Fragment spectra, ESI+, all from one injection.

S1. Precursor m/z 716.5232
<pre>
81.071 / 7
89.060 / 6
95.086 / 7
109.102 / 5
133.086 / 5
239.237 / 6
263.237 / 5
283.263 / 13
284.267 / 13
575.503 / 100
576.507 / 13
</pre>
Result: Lipid: PE 34:2 (C39H74NO8P, [M+H]+). Elutes at 57.9 min.
Peaks:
- m/z 575.503 C37H67O4+
- m/z 283.263 C18H35O2+
- m/z 263.237 C18H31O+
- m/z 239.237 C16H31O+
- m/z 109.102 C8H13+
- m/z 95.086 C7H11+
- m/z 81.071 C6H9+

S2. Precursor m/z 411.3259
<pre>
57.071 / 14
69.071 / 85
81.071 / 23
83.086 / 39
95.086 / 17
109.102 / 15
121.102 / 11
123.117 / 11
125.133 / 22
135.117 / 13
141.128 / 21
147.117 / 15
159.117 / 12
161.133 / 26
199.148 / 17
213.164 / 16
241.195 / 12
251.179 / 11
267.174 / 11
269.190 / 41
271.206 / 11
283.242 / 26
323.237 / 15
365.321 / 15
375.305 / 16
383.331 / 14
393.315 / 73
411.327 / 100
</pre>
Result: Ion formula C28H43O2+; adduct and structure open. Elutes at 57.9 min.
Peaks:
- m/z 411.327 C28H43O2+ precursor
- m/z 393.315 C28H41O+ (loss of H2O)
- m/z 383.331 C27H43O+ (loss of CO)
- m/z 375.305 C28H39+ (loss of 2 H2O)
- m/z 365.321 C27H41+ (loss of CH2O2)
- m/z 323.237 C23H31O+ (loss of C5H12O)
- m/z 283.242 C21H31+
- m/z 271.206 C19H27O+
- m/z 269.190 C19H25O+
- m/z 267.174 C19H23O+
- m/z 251.179 C19H23+
- m/z 241.195 C18H25+
- m/z 213.164 C16H21+
- m/z 199.148 C15H19+
- m/z 161.133 C12H17+
- m/z 159.117 C12H15+
- m/z 147.117 C11H15+
- m/z 141.128 C9H17O+
- m/z 135.117 C10H15+
- m/z 125.133 C9H17+
- m/z 123.117 C9H15+
- m/z 121.102 C9H13+
- m/z 109.102 C8H13+
- m/z 95.086 C7H11+
- m/z 83.086 C6H11+
- m/z 81.071 C6H9+
- m/z 69.071 C5H9+
- m/z 57.071 C4H9+

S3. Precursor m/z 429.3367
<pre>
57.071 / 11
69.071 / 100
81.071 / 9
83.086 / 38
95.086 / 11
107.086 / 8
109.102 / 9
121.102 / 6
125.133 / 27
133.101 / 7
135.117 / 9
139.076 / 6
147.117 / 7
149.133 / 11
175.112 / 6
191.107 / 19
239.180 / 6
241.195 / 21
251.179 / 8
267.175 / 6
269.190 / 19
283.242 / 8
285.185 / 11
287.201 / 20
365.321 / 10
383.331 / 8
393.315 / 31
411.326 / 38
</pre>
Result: Ion formula C28H45O3+; adduct and structure open. Elutes at 58.1 min.
Structure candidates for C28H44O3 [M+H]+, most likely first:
- Ergosterol peroxide, CC(C)C(C)C=CC(C)C1CCC2C1(C)CCC1C23C=CC2(CC(O)CCC12C)OO3 0.06
- 3beta,5alpha-dihydroxyergosta-7,22-dien-6-one, CC(C)C(C)C=CC(C)C1CCC2C3=CC(=O)C4(O)CC(O)CCC4(C)C3CCC21C 0.05
- not listed 0.89
Peaks:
- m/z 411.326 C28H43O2+ (loss of H2O)
- m/z 393.315 C28H41O+ (loss of 2 H2O)
- m/z 383.331 C27H43O+ (loss of CH2O2)
- m/z 365.321 C27H41+ (loss of CH2O2 + H2O)
- m/z 287.201 C19H27O2+
- m/z 285.185 C19H25O2+
- m/z 283.242 C21H31+
- m/z 269.190 C19H25O+
- m/z 241.195 C18H25+
- m/z 239.180 C18H23+
- m/z 191.107 C12H15O2+
- m/z 175.112 C12H15O+
- m/z 149.133 C11H17+
- m/z 147.117 C11H15+
- m/z 139.076 C8H11O2+
- m/z 135.117 C10H15+
- m/z 133.101 C10H13+
- m/z 125.133 C9H17+
- m/z 121.102 C9H13+
- m/z 109.102 C8H13+
- m/z 107.086 C8H11+
- m/z 95.086 C7H11+
- m/z 83.086 C6H11+
- m/z 81.071 C6H9+
- m/z 69.071 C5H9+
- m/z 57.071 C4H9+

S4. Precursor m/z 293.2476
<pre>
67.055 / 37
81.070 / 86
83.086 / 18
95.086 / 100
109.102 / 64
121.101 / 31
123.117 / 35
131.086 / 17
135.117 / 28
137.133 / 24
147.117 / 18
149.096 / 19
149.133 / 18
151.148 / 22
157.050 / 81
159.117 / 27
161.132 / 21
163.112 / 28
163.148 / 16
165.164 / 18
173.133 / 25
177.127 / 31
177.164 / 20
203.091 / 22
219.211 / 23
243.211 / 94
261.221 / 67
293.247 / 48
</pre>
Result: Ion formula C19H33O2+; adduct and structure open. Elutes at 58.1 min.
Peaks:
- m/z 293.247 C19H33O2+ precursor
- m/z 261.221 C18H29O+ (loss of CH4O)
- m/z 243.211 C18H27+ (loss of CH6O2)
- m/z 219.211 C16H27+ (loss of C3H6O2)
- m/z 177.164 C13H21+
- m/z 177.127 C12H17O+
- m/z 165.164 C12H21+
- m/z 163.148 C12H19+
- m/z 163.112 C11H15O+
- m/z 161.132 C12H17+
- m/z 159.117 C12H15+
- m/z 151.148 C11H19+
- m/z 149.133 C11H17+
- m/z 149.096 C10H13O+
- m/z 147.117 C11H15+
- m/z 137.133 C10H17+
- m/z 135.117 C10H15+
- m/z 131.086 C10H11+
- m/z 123.117 C9H15+
- m/z 121.101 C9H13+
- m/z 109.102 C8H13+
- m/z 95.086 C7H11+
- m/z 83.086 C6H11+
- m/z 81.070 C6H9+
- m/z 67.055 C5H7+

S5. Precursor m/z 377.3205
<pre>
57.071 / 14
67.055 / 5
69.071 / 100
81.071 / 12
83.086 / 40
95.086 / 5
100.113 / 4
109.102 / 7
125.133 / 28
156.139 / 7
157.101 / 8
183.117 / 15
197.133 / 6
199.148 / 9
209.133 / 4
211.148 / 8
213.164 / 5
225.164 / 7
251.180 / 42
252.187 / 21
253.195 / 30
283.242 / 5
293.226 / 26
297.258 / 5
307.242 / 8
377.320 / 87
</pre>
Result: Ion formula C28H41+; adduct and structure open. Class: Steroids and steroid derivatives. Elutes at 58.1 min.
Peaks:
- m/z 377.320 C28H41+ precursor
- m/z 307.242 C23H31+ (loss of C5H10)
- m/z 297.258 C22H33+ (loss of C6H8)
- m/z 293.226 C22H29+ (loss of C6H12)
- m/z 283.242 C21H31+ (loss of C7H10)
- m/z 253.195 C19H25+
- m/z 252.187 C19H24+•
- m/z 251.180 C19H23+
- m/z 225.164 C17H21+
- m/z 213.164 C16H21+
- m/z 211.148 C16H19+
- m/z 209.133 C16H17+
- m/z 199.148 C15H19+
- m/z 197.133 C15H17+
- m/z 183.117 C14H15+
- m/z 157.101 C12H13+
- m/z 125.133 C9H17+
- m/z 109.102 C8H13+
- m/z 95.086 C7H11+
- m/z 83.086 C6H11+
- m/z 81.071 C6H9+
- m/z 69.071 C5H9+
- m/z 67.055 C5H7+
- m/z 57.071 C4H9+

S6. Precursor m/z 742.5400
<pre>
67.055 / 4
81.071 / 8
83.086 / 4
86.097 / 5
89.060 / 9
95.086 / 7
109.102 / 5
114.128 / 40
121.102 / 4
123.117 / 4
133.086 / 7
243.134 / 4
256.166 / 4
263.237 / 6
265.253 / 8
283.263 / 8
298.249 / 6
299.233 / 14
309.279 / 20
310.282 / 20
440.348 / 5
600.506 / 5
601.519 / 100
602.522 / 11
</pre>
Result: Level 3: PE 36:3 | C41H76NO8P | [M+H]+. Elutes at 58.2 min.
Peaks:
- m/z 601.519 C39H69O4+
- m/z 309.279 C20H37O2+
- m/z 283.263 C18H35O2+
- m/z 265.253 C18H33O+
- m/z 263.237 C18H31O+
- m/z 123.117 C9H15+
- m/z 121.102 C9H13+
- m/z 114.128 C7H16N+
- m/z 109.102 C8H13+
- m/z 95.086 C7H11+
- m/z 83.086 C6H11+
- m/z 81.071 C6H9+
- m/z 67.055 C5H7+

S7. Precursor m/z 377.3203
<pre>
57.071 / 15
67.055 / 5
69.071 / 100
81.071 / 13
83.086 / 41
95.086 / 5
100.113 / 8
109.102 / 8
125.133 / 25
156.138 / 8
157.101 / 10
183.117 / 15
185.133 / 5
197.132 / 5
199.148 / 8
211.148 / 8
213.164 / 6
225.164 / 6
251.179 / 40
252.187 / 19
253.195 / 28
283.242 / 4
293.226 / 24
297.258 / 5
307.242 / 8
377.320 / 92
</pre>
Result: Ion formula C28H41+; adduct and structure open. Elutes at 58.4 min.
Peaks:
- m/z 377.320 C28H41+ precursor
- m/z 297.258 C22H33+ (loss of C6H8)
- m/z 293.226 C22H29+ (loss of C6H12)
- m/z 283.242 C21H31+ (loss of C7H10)
- m/z 253.195 C19H25+
- m/z 252.187 C19H24+•
- m/z 251.179 C19H23+
- m/z 225.164 C17H21+
- m/z 213.164 C16H21+
- m/z 211.148 C16H19+
- m/z 199.148 C15H19+
- m/z 197.132 C15H17+
- m/z 185.133 C14H17+
- m/z 183.117 C14H15+
- m/z 157.101 C12H13+
- m/z 125.133 C9H17+
- m/z 109.102 C8H13+
- m/z 95.086 C7H11+
- m/z 83.086 C6H11+
- m/z 81.071 C6H9+
- m/z 69.071 C5H9+
- m/z 67.055 C5H7+
- m/z 57.071 C4H9+

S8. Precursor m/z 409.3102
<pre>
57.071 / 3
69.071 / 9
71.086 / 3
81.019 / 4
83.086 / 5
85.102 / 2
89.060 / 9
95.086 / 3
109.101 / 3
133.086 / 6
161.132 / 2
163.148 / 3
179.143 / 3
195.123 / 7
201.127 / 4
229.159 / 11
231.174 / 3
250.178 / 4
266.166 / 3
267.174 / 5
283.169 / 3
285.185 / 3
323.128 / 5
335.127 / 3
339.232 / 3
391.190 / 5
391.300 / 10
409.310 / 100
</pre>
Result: Ion formula C28H41O2+; adduct and structure open. Elutes at 58.7 min.
Structure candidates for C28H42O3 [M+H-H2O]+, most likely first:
- 5,8-Epidioxyergosta-6,9(11),22-trien-3-ol, CC(C)C(C)C=CC(C)C1CCC2C34C=CC5(CC(O)CCC5(C)C3=CCC12C)OO4 0.14
- C=C(C)C(C)C=CC(C)C1CCC2C1(C)CCC1C23C=CC2(CC(O)CCC12C)OO3 0.04
- not listed 0.82
Peaks:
- m/z 409.310 C28H41O2+ precursor
- m/z 391.300 C28H39O+ (loss of H2O)
- m/z 231.174 C16H23O+
- m/z 229.159 C16H21O+
- m/z 201.127 C14H17O+
- m/z 179.143 C12H19O+
- m/z 163.148 C12H19+
- m/z 161.132 C12H17+
- m/z 109.101 C8H13+
- m/z 95.086 C7H11+
- m/z 85.102 C6H13+
- m/z 83.086 C6H11+
- m/z 71.086 C5H11+
- m/z 69.071 C5H9+
- m/z 57.071 C4H9+

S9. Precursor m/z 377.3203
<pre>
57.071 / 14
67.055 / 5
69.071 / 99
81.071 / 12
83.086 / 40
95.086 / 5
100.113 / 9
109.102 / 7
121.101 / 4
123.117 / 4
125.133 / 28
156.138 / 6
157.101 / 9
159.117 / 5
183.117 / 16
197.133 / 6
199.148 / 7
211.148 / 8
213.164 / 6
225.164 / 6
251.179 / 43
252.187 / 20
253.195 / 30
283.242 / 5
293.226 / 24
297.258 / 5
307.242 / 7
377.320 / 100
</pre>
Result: Ion formula C28H41+; adduct and structure open. Class: Steroids and steroid derivatives. Elutes at 58.7 min.
Peaks:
- m/z 377.320 C28H41+ precursor
- m/z 297.258 C22H33+ (loss of C6H8)
- m/z 293.226 C22H29+ (loss of C6H12)
- m/z 283.242 C21H31+ (loss of C7H10)
- m/z 253.195 C19H25+
- m/z 252.187 C19H24+•
- m/z 251.179 C19H23+
- m/z 225.164 C17H21+
- m/z 213.164 C16H21+
- m/z 211.148 C16H19+
- m/z 199.148 C15H19+
- m/z 197.133 C15H17+
- m/z 183.117 C14H15+
- m/z 159.117 C12H15+
- m/z 157.101 C12H13+
- m/z 125.133 C9H17+
- m/z 123.117 C9H15+
- m/z 121.101 C9H13+
- m/z 109.102 C8H13+
- m/z 95.086 C7H11+
- m/z 83.086 C6H11+
- m/z 81.071 C6H9+
- m/z 69.071 C5H9+
- m/z 67.055 C5H7+
- m/z 57.071 C4H9+

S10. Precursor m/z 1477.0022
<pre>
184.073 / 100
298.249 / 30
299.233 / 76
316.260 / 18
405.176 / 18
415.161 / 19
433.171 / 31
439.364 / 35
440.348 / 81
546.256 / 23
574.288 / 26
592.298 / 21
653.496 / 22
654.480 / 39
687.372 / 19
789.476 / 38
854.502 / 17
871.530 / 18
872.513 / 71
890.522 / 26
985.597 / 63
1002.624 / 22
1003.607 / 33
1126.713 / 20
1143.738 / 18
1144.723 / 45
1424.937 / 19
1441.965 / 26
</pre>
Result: Unknown. Elutes at 58.7 min.

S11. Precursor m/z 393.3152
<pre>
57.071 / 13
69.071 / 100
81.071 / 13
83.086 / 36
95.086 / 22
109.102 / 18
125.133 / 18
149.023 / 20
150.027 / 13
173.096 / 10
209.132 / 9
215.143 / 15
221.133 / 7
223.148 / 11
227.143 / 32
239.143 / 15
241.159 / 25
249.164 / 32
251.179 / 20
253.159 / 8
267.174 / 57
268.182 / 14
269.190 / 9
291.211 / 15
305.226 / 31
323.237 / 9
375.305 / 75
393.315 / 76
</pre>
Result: Ion formula C28H41O+; adduct and structure open. Elutes at 58.9 min.
Peaks:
- m/z 393.315 C28H41O+ precursor
- m/z 375.305 C28H39+ (loss of H2O)
- m/z 323.237 C23H31O+ (loss of C5H10)
- m/z 305.226 C23H29+ (loss of C5H12O)
- m/z 269.190 C19H25O+
- m/z 267.174 C19H23O+
- m/z 253.159 C18H21O+
- m/z 251.179 C19H23+
- m/z 249.164 C19H21+
- m/z 241.159 C17H21O+
- m/z 239.143 C17H19O+
- m/z 227.143 C16H19O+
- m/z 223.148 C17H19+
- m/z 221.133 C17H17+
- m/z 215.143 C15H19O+
- m/z 209.132 C16H17+
- m/z 173.096 C12H13O+
- m/z 125.133 C9H17+
- m/z 109.102 C8H13+
- m/z 95.086 C7H11+
- m/z 83.086 C6H11+
- m/z 81.071 C6H9+
- m/z 69.071 C5H9+
- m/z 57.071 C4H9+

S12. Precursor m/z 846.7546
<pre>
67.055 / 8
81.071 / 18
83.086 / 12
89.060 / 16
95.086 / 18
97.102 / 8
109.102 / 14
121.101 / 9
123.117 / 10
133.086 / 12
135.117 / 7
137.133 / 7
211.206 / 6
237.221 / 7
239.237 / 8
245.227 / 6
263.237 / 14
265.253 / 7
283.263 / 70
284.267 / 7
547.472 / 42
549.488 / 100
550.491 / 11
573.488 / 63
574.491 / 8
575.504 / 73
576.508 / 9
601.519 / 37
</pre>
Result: triacylglycerol; TG 50:3; C53H96O6; [M+NH4]+. Elutes at 58.9 min.
Peaks:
- m/z 601.519 C39H69O4+
- m/z 575.504 C37H67O4+
- m/z 573.488 C37H65O4+
- m/z 549.488 C35H65O4+
- m/z 547.472 C35H63O4+
- m/z 283.263 C18H35O2+
- m/z 265.253 C18H33O+
- m/z 263.237 C18H31O+
- m/z 245.227 C18H29+
- m/z 239.237 C16H31O+
- m/z 237.221 C16H29O+
- m/z 211.206 C14H27O+
- m/z 137.133 C10H17+
- m/z 135.117 C10H15+
- m/z 123.117 C9H15+
- m/z 121.101 C9H13+
- m/z 109.102 C8H13+
- m/z 97.102 C7H13+
- m/z 95.086 C7H11+
- m/z 83.086 C6H11+
- m/z 81.071 C6H9+
- m/z 67.055 C5H7+

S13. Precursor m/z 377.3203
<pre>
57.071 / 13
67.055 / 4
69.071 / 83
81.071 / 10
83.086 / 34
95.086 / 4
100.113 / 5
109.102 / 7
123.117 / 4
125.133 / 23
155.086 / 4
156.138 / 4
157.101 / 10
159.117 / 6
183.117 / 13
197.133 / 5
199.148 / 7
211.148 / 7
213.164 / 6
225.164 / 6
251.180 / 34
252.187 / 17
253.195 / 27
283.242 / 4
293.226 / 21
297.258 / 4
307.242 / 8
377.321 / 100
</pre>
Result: Ion formula C28H41+; adduct and structure open. Elutes at 58.9 min.
Peaks:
- m/z 377.321 C28H41+ precursor
- m/z 307.242 C23H31+ (loss of C5H10)
- m/z 297.258 C22H33+ (loss of C6H8)
- m/z 293.226 C22H29+ (loss of C6H12)
- m/z 283.242 C21H31+ (loss of C7H10)
- m/z 253.195 C19H25+
- m/z 252.187 C19H24+•
- m/z 251.180 C19H23+
- m/z 225.164 C17H21+
- m/z 213.164 C16H21+
- m/z 211.148 C16H19+
- m/z 199.148 C15H19+
- m/z 197.133 C15H17+
- m/z 183.117 C14H15+
- m/z 159.117 C12H15+
- m/z 157.101 C12H13+
- m/z 155.086 C12H11+
- m/z 125.133 C9H17+
- m/z 123.117 C9H15+
- m/z 109.102 C8H13+
- m/z 95.086 C7H11+
- m/z 83.086 C6H11+
- m/z 81.071 C6H9+
- m/z 69.071 C5H9+
- m/z 67.055 C5H7+
- m/z 57.071 C4H9+

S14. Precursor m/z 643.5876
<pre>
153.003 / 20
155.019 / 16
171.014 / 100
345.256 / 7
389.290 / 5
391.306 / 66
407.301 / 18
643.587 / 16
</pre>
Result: Unassigned. Elutes at 59.0 min.

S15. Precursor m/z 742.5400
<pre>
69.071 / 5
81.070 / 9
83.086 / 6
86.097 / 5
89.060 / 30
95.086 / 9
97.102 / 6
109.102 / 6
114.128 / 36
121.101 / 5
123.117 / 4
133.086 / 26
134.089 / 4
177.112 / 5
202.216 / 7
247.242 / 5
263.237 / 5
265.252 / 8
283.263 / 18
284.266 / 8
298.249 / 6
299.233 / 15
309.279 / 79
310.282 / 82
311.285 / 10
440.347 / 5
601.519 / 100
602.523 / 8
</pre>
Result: [M+H]+ of PE 36:3, C41H76NO8P (rule-based lipid annotation). Elutes at 59.0 min.
Peaks:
- m/z 263.237 C18H31O+
- m/z 247.242 C18H31+
- m/z 202.216 C12H28NO+
- m/z 123.117 C9H15+
- m/z 121.101 C9H13+
- m/z 114.128 C7H16N+
- m/z 109.102 C8H13+
- m/z 97.102 C7H13+
- m/z 95.086 C7H11+
- m/z 83.086 C6H11+
- m/z 81.070 C6H9+
- m/z 69.071 C5H9+

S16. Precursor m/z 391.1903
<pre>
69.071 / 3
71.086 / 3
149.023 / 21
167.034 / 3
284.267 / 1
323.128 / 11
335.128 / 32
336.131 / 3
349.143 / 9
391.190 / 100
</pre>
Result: Ion formula probably C25H27O4+. Elutes at 59.3 min.
Peaks:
- m/z 391.190 C25H27O4+ precursor
- m/z 349.143 C22H21O4+ (loss of C3H6)
- m/z 335.128 C21H19O4+ (loss of C4H8)
- m/z 323.128 C20H19O4+ (loss of C5H8)
- m/z 167.034 C8H7O4+
- m/z 149.023 C8H5O3+
- m/z 71.086 C5H11+
- m/z 69.071 C5H9+

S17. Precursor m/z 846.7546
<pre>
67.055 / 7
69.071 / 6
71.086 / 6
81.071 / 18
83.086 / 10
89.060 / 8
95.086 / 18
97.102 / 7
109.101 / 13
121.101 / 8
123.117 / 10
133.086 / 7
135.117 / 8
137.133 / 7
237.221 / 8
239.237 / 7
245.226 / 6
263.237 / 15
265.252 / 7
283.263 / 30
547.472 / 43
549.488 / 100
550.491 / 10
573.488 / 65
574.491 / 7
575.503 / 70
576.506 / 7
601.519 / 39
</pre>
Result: Lipid: TG 50:3 (C53H96O6, [M+NH4]+). Elutes at 59.4 min.
Peaks:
- m/z 601.519 C39H69O4+
- m/z 573.488 C37H65O4+
- m/z 549.488 C35H65O4+
- m/z 547.472 C35H63O4+
- m/z 263.237 C18H31O+
- m/z 245.226 C18H29+
- m/z 239.237 C16H31O+
- m/z 237.221 C16H29O+
- m/z 137.133 C10H17+
- m/z 135.117 C10H15+
- m/z 123.117 C9H15+
- m/z 121.101 C9H13+
- m/z 109.101 C8H13+
- m/z 97.102 C7H13+
- m/z 95.086 C7H11+
- m/z 83.086 C6H11+
- m/z 81.071 C6H9+
- m/z 71.086 C5H11+
- m/z 69.071 C5H9+
- m/z 67.055 C5H7+

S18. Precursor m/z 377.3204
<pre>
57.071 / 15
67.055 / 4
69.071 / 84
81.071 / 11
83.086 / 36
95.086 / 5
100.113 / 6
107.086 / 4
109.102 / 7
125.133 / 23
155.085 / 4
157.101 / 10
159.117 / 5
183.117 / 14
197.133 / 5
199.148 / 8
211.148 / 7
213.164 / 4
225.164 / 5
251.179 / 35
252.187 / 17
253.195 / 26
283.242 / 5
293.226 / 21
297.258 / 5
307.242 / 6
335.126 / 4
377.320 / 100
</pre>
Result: Ion formula C28H41+; adduct and structure open. Elutes at 59.5 min.
Peaks:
- m/z 377.320 C28H41+ precursor
- m/z 297.258 C22H33+ (loss of C6H8)
- m/z 293.226 C22H29+ (loss of C6H12)
- m/z 253.195 C19H25+
- m/z 252.187 C19H24+•
- m/z 251.179 C19H23+
- m/z 225.164 C17H21+
- m/z 213.164 C16H21+
- m/z 211.148 C16H19+
- m/z 199.148 C15H19+
- m/z 197.133 C15H17+
- m/z 183.117 C14H15+
- m/z 159.117 C12H15+
- m/z 157.101 C12H13+
- m/z 155.085 C12H11+
- m/z 125.133 C9H17+
- m/z 109.102 C8H13+
- m/z 107.086 C8H11+
- m/z 95.086 C7H11+
- m/z 83.086 C6H11+
- m/z 81.071 C6H9+
- m/z 69.071 C5H9+
- m/z 67.055 C5H7+
- m/z 57.071 C4H9+

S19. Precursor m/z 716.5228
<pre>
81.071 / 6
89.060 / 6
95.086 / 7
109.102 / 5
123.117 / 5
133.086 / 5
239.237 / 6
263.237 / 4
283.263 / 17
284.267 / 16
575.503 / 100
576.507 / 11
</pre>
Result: PE 34:2, C39H74NO8P, [M+H]+; phosphatidylethanolamine by its class-specific fragments. Elutes at 59.7 min.
Peaks:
- m/z 575.503 C37H67O4+
- m/z 283.263 C18H35O2+
- m/z 263.237 C18H31O+
- m/z 239.237 C16H31O+
- m/z 123.117 C9H15+
- m/z 109.102 C8H13+
- m/z 95.086 C7H11+
- m/z 81.071 C6H9+

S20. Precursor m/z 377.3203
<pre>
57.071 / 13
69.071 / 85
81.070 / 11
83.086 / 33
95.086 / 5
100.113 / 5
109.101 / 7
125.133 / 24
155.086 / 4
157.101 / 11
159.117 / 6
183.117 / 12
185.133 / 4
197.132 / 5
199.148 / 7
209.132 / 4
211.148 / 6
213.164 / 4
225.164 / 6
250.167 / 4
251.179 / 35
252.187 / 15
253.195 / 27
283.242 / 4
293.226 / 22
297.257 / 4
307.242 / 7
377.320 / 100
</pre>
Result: Ion formula C28H41+; adduct and structure open. Elutes at 59.8 min.
Peaks:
- m/z 377.320 C28H41+ precursor
- m/z 253.195 C19H25+
- m/z 252.187 C19H24+•
- m/z 251.179 C19H23+
- m/z 225.164 C17H21+
- m/z 213.164 C16H21+
- m/z 211.148 C16H19+
- m/z 209.132 C16H17+
- m/z 199.148 C15H19+
- m/z 197.132 C15H17+
- m/z 185.133 C14H17+
- m/z 183.117 C14H15+
- m/z 159.117 C12H15+
- m/z 157.101 C12H13+
- m/z 155.086 C12H11+
- m/z 125.133 C9H17+
- m/z 109.101 C8H13+
- m/z 95.086 C7H11+
- m/z 83.086 C6H11+
- m/z 81.070 C6H9+
- m/z 69.071 C5H9+
- m/z 57.071 C4H9+

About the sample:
Species: Aspergillus nidulans
Instrument: Q Exactive
Preparation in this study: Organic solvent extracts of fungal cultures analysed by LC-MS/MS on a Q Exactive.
Sample metadata: extract: organic solvent extract; strain: FGSC A4; genotype: rpdA knockdown
Dataset: Effect of HDAC inhibition on metabolome of Aspergillus nidulans and discovery of many aspercryptins
Keywords: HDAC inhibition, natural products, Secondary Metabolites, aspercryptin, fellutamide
